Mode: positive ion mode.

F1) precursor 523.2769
strong (>30%): 86.097 [C5H12N+] 136.076 [C8H10NO+] 148.060 [C5H10NO4+] 235.144 [C13H19N2O2+] 261.145 [C11H21N2O5+] 263.139 [C14H19N2O3+]
medium (5-30%): 72.081 [C4H10N+] 261.120 [C9H17N4O5+] 376.224 [C20H30N3O4+]
weak (<5%): 243.133
Likely formula C25H38N4O8 ([M+H]+, ion C25H39N4O8+). Likely class: Polypeptides. Eluted at 156 s.

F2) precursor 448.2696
strong (>30%): 182.081 [C9H12NO3+] 430.259 [C25H36NO5+ (H2O lost)] 448.269 [C25H38NO6+ precursor]
medium (5-30%): 236.128 [C13H18NO3+] 252.159 [C14H22NO3+] 282.170 [C15H24NO4+]
weak (<5%): 81.070 [C6H9+] 95.086 [C7H11+] 107.086 [C8H11+] 196.097 [C10H14NO3+]
Likely formula C25H37NO6 ([M+H]+, ion C25H38NO6+). Likely class: Prenol lipids. Eluted at 243 s.

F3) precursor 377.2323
strong (>30%): 105.070 [C8H9+] 111.044 [C6H7O2+]
medium (5-30%): 81.070 [C6H9+] 93.070 [C7H9+] 95.086 [C7H11+] 107.086 [C8H11+] 119.086 [C9H11+] 121.101 133.101 149.096 [C10H13O+]
Ion formula C22H33O5+; adduct and structure open. Eluted at 268 s.

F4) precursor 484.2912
strong (>30%): 132.066 [C5H10NO3+] 178.071 [C6H12NO5+]
medium (5-30%): 74.024 [C2H4NO2+] 88.039 [C3H6NO2+] 104.070 [C4H10NO2+] 135.080 [C9H11O+] 160.060 [C6H10NO4+]
weak (<5%): 130.050 [C5H8NO3+] 466.281 484.290 [C25H42NO8+ precursor]
Ion formula C25H42NO8+; adduct and structure open. Eluted at 258 s.

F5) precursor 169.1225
strong (>30%): 109.101 [C8H13+ (C2H4O2 lost)] 111.080 [C7H11O+ (C3H6O lost)] 127.112 [C8H15O+ (C2H2O lost)]
medium (5-30%): 81.070 [C6H9+ (C4H8O2 lost)] 109.065 [C7H9O+ (C3H8O lost)] 123.080 [C8H11O+ (C2H6O lost)] 169.122 [C10H17O2+ precursor]
weak (<5%): 57.070 67.054 [C5H7+] 99.073
Ion formula C10H17O2+; adduct and structure open. Eluted at 168 s.

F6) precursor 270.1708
strong (>30%): 252.159 [C14H22NO3+ (H2O lost)]
medium (5-30%): 182.081 [C9H12NO3+ (C5H12O lost)] 198.119 206.154 [C13H20NO+ (CH2O2 + H2O lost)] 270.170 [C14H24NO4+ precursor]
weak (<5%): 83.086 123.117 166.123 196.097 234.149
Likely formula C14H23NO4 ([M+H]+, ion C14H24NO4+). Eluted at 224 s.

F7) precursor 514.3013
strong (>30%): 252.160 [C14H22NO3+] 270.171 [C14H24NO4+] 282.170 [C15H24NO4+] 300.181 [C15H26NO5+] 478.277
medium (5-30%): 182.082 [C9H12NO3+] 237.136 428.243 [C25H34NO5+ (CH10O4 lost)] 446.256 496.289 [C26H42NO8+ (H2O lost)]
Likely formula C26H43NO9 ([M+H]+, ion C26H44NO9+). Eluted at 238 s.

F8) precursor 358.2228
strong (>30%): 282.170 [C15H24NO4+ (C3H8O2 lost)] 322.201 [C18H28NO4+ (2 H2O lost)] 340.212 [C18H30NO5+ (H2O lost)]
medium (5-30%): 86.096 [C5H12N+] 182.081 [C9H12NO3+] 280.190 [C16H26NO3+ (C2H6O3 lost)] 300.180 [C15H26NO5+ (C3H6O lost)] 358.221 [C18H32NO6+ precursor]
weak (<5%): 199.181 218.154
Likely formula C18H31NO6 ([M+H]+, ion C18H32NO6+). Eluted at 185 s.

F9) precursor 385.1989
strong (>30%): 219.099 [C11H16NaO3+] 357.203 [C20H30NaO4+ (CO lost)] 385.198 [C21H30NaO5+ precursor]
medium (5-30%): 114.047 150.943 191.105 [C10H16NaO2+]
Ion formula C21H30NaO5+; adduct and structure open. Eluted at 251 s.

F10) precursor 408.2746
strong (>30%): 390.264 [C23H36NO4+ (H2O lost)]
medium (5-30%): 81.070 [C6H9+] 104.071 [C4H10NO2+] 107.049 [C7H7O+] 135.081 [C9H11O+] 158.081 [C7H12NO3+] 172.096 [C8H14NO3+] 240.160 [C13H22NO3+] 258.170 [C13H24NO4+] 408.274 [C23H38NO5+ precursor]
Ion formula C23H38NO5+; adduct and structure open. Eluted at 265 s.

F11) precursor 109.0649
strong (>30%): 109.065 [C7H9O+ precursor]
medium (5-30%): 67.055 [C5H7+ (C2H2O lost)] 79.054 [C6H7+ (CH2O lost)] 81.070 [C6H9+ (CO lost)] 91.054 [C7H7+ (H2O lost)]
weak (<5%): 53.039 [C4H5+ (C3H4O lost)] 55.018 [C3H3O+ (C4H6 lost)] 65.039 [C5H5+ (C2H4O lost)] 67.935 86.006
Ion formula C7H9O+; adduct and structure open. Eluted at 230 s.

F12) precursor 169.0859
strong (>30%): 81.070 [C6H9+ (C3H4O3 lost)] 91.054 [C7H7+ (C2H6O3 lost)] 95.049 [C6H7O+ (C3H6O2 lost)] 109.065 [C7H9O+ (C2H4O2 lost)]
medium (5-30%): 123.080 [C8H11O+ (CH2O2 lost)] 127.075 [C7H11O2+ (C2H2O lost)] 137.059 [C8H9O2+ (CH4O lost)] 151.076 [C9H11O2+ (H2O lost)] 155.070 [C8H11O3+ (CH2 lost)] 169.086 [C9H13O3+ precursor]
Ion formula C9H13O3+; adduct and structure open. Eluted at 200 s.

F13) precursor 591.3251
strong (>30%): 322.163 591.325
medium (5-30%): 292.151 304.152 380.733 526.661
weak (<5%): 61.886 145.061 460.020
Unassigned. Eluted at 229 s.

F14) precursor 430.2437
strong (>30%): 216.123 [C10H18NO4+]
medium (5-30%): 81.070 [C6H9+] 84.081 [C5H10N+] 99.044 [C5H7O2+] 102.091 [C5H12NO+] 115.039 [C5H7O3+] 123.117 [C9H15+] 159.065 [C7H11O4+] 430.243 [C21H36NO8+ precursor]
weak (<5%): 176.092
Ion formula C21H36NO8+; adduct and structure open. Likely class: Carboxylic acids and derivatives. Eluted at 189 s.

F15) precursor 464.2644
strong (>30%): 182.081 [C9H12NO3+] 252.160 [C14H22NO3+] 428.243 [C25H34NO5+ (2 H2O lost)] 446.254 [C25H36NO6+ (H2O lost)] 464.264 [C25H38NO7+ precursor]
medium (5-30%): 95.086 [C7H11+] 184.097 [C9H14NO3+] 282.170 [C15H24NO4+] 300.180 [C15H26NO5+] 410.234 [C25H32NO4+ (3 H2O lost)]
Likely formula C25H37NO7 ([M+H]+, ion C25H38NO7+). Likely class: Prenol lipids. Eluted at 238 s.

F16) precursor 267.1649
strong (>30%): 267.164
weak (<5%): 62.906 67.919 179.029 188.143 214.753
No confident match or formula. Eluted at 209 s.

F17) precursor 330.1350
strong (>30%): 148.004
medium (5-30%): 81.070 [C6H9+] 95.085 [C7H11+] 137.133 [C10H17+] 312.124 [C13H23NNaO4S+ (H2O lost)] 330.135 [C13H25NNaO5S+ precursor]
weak (<5%): 123.117 165.128
Likely formula C13H25NO5S ([M+Na]+, ion C13H25NNaO5S+). Eluted at 184 s.

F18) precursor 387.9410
strong (>30%): 60.056 328.892 [C10H7Br2N2O+ (CH5N3 lost)] 387.940 [C11H12Br2N5O+ precursor]
medium (5-30%): 63.954 218.793 249.973 [C8H5BrN5+]
Likely formula C11H11Br2N5O ([M+H]+, ion C11H12Br2N5O+). Likely class: Carboxylic acids and derivatives. Eluted at 156 s.
Chance of each structure for C11H11Br2N5O [M+H]+: cylindradine A, NC1=NC2c3[nH]c(Br)c(Br)c3C(=O)N3CCCC23N1: 17% | Dibromoisophakellin, N=C1NC2c3c([nH]c(Br)c3Br)C(=O)N3CCCC23N1: 13% | Dibromophakellin - CASMI2016 Category 1 - Challenge 6, NC1=NC2n3c(cc(Br)c3Br)C(=O)N3CCCC23N1: 6% | not listed: 64%

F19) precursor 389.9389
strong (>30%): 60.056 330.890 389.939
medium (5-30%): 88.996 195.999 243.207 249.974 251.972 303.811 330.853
Not annotated. Eluted at 155 s.

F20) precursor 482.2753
strong (>30%): 182.081 [C9H12NO3+] 252.160 [C14H22NO3+] 270.170 [C14H24NO4+] 282.171 [C15H24NO4+] 300.180 [C15H26NO5+] 428.241 [C22H36O8+•] 446.253 [C25H36NO6+ (2 H2O lost)]
medium (5-30%): 95.086 [C7H11+] 410.234 [C25H32NO4+ (H8O4 lost)] 464.267
Ion formula C25H40NO8+; adduct and structure open. Eluted at 249 s.

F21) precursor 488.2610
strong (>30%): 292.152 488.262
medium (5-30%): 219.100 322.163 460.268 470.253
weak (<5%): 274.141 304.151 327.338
Unassigned. Eluted at 240 s.

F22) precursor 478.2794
strong (>30%): 182.081 [C9H12NO3+] 460.270 [C26H38NO6+ (H2O lost)] 478.280 [C26H40NO7+ precursor]
medium (5-30%): 218.886 236.128 [C13H18NO3+] 237.136 [C13H19NO3+•] 282.170 [C15H24NO4+] 326.138 346.392 401.943
Ion formula C26H40NO7+; adduct and structure open. Eluted at 247 s.

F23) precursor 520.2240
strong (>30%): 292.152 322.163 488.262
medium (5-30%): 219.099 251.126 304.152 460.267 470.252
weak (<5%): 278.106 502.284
No confident match or formula. Eluted at 241 s.

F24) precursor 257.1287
strong (>30%): 228.089 [C13H12N2O2+•] 229.098 [C13H13N2O2+ (C2H4 lost)] 229.133 [C14H17N2O+ (CO lost)] 257.129 [C15H17N2O2+ precursor]
medium (5-30%): 140.069 197.083 [C13H11NO+•] 200.094 [C12H12N2O+•] 212.107 [C14H14NO+ (CH3NO lost)] 240.103 [C15H14NO2+ (NH3 lost)] 242.105 [C14H14N2O2+•]
Ion formula C15H17N2O2+; adduct and structure open. Eluted at 258 s.

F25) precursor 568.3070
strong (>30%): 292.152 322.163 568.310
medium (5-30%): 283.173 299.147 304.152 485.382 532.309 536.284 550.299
Unassigned. Eluted at 235 s.

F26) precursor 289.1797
strong (>30%): 90.977 229.159 [C16H21O+ (C2H4O2 lost)] 233.117 [C14H17O3+ (C4H8 lost)] 289.180 [C18H25O3+ precursor]
medium (5-30%): 109.064 [C7H9O+] 145.101 [C11H13+] 173.096 [C12H13O+] 215.107 [C14H15O2+ (C4H10O lost)] 220.934 271.169 [C18H23O2+ (H2O lost)]
Ion formula C18H25O3+; adduct and structure open. Eluted at 219 s.

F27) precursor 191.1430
strong (>30%): 109.101 [C8H13+ (C5H6O lost)] 135.081 [C9H11O+ (C4H8 lost)] 173.133 [C13H17+ (H2O lost)] 191.143 [C13H19O+ precursor]
medium (5-30%): 95.086 [C7H11+ (C6H8O lost)] 107.085 [C8H11+ (C5H8O lost)] 121.101 131.086 [C10H11+ (C3H8O lost)] 133.101 149.096 [C10H13O+ (C3H6 lost)]
Ion formula C13H19O+; adduct and structure open. Eluted at 231 s.

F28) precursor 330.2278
strong (>30%): 116.107 [C6H14NO+] 330.227 [C17H32NO5+ precursor]
medium (5-30%): 76.076 [C3H10NO+] 81.070 [C6H9+] 84.081 [C5H10N+] 123.117 [C9H15+]
weak (<5%): 67.055 115.039 [C5H7O3+] 142.122 262.715
Likely formula C17H31NO5 ([M+H]+, ion C17H32NO5+). Likely class: Fatty Acyls. Eluted at 158 s.
Chance of each structure for C17H31NO5 [M+H]+: COCCN1C(C)(C)CC(OC(=O)CCCC(=O)O)CC1(C)C (in silico): 9% | COCCN1C(C)(C)CC(OC(=O)CCC(=O)OC)CC1(C)C (in silico): 6% | not listed: 85%

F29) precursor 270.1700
strong (>30%): 252.159 [C14H22NO3+ (H2O lost)]
medium (5-30%): 168.797 178.123 [C11H16NO+ (C3H8O3 lost)] 182.081 [C9H12NO3+ (C5H12O lost)] 270.171 [C14H24NO4+ precursor]
weak (<5%): 124.922
Ion formula C14H24NO4+; adduct and structure open. Eluted at 248 s.

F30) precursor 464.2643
strong (>30%): 464.264 [C25H38NO7+ precursor]
medium (5-30%): 104.107 [C5H14NO+] 182.081 [C9H12NO3+] 184.073 [C9H12O4+•] 282.170 [C15H24NO4+] 322.161 446.254 [C25H36NO6+ (H2O lost)]
weak (<5%): 272.975 292.152 391.193
C25H38NO7+ fits the precursor and fragments; [M+H]+ of C25H37NO7. Structure not assigned. Eluted at 216 s.

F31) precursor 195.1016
strong (>30%): 153.091 [C9H13O2+ (C2H2O lost)]
medium (5-30%): 68.997 [C3HO2+] 85.101 107.085 [C8H11+ (C3H4O3 lost)] 125.096 [C8H13O+ (C3H2O2 lost)] 135.044 [C8H7O2+ (C3H8O lost)] 136.047 195.101 [C11H15O3+ precursor]
weak (<5%): 58.066 149.095 [C10H13O+ (CH2O2 lost)]
Ion formula C11H15O3+; adduct and structure open. Eluted at 199 s.

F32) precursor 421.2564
strong (>30%): 223.131 [C11H20NaO3+] 389.230 [C21H34NaO5+ (CH4O lost)] 421.258 [C22H38NaO6+ precursor]
medium (5-30%): 219.100
weak (<5%): 221.113
Likely formula C22H38O6 ([M+Na]+, ion C22H38NaO6+). Eluted at 252 s.

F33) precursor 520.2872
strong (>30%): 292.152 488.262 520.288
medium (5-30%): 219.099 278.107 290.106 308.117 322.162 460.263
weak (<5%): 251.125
Unassigned. Eluted at 239 s.

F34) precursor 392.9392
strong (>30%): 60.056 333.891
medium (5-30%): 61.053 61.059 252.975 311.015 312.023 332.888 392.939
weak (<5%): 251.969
Unassigned. Eluted at 161 s.

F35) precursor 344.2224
strong (>30%): 95.086 [C7H11+] 96.044 [C5H6NO+] 178.123 [C11H16NO+] 344.223 [C21H30NO3+ precursor]
medium (5-30%): 81.070 [C6H9+] 93.070 [C7H9+] 109.101 [C8H13+] 133.101 166.123 [C10H16NO+] 316.228 [C20H30NO2+ (CO lost)]
Ion formula C21H30NO3+; adduct and structure open. Eluted at 260 s.

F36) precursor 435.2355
strong (>30%): 219.100 [C11H16NaO3+] 403.210 [C21H32NaO6+ (CH4O lost)] 435.237 [C22H36NaO7+ precursor]
medium (5-30%): 221.115 [C11H18NaO3+] 237.110 [C11H18NaO4+] 251.125 [C12H20NaO4+] 357.205 385.200 389.227 417.227
Likely formula C22H36O7 ([M+Na]+, ion C22H36NaO7+). Eluted at 243 s.

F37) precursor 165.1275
strong (>30%): 69.034 [C4H5O+ (C7H12 lost)] 81.070 [C6H9+ (C5H8O lost)] 95.086 [C7H11+ (C4H6O lost)] 165.127 [C11H17O+ precursor]
medium (5-30%): 55.055 [C4H7+] 71.049 [C4H7O+ (C7H10 lost)] 83.049 [C5H7O+ (C6H10 lost)] 93.070 [C7H9+ (C4H8O lost)] 109.065 [C7H9O+ (C4H8 lost)] 147.117 [C11H15+ (H2O lost)]
Ion formula C11H17O+; adduct and structure open. Eluted at 184 s.

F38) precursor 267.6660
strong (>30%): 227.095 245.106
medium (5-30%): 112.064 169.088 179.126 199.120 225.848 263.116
Not annotated. Eluted at 222 s.

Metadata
Source given for the study: environmental samples
Instrument: Q Exactive
This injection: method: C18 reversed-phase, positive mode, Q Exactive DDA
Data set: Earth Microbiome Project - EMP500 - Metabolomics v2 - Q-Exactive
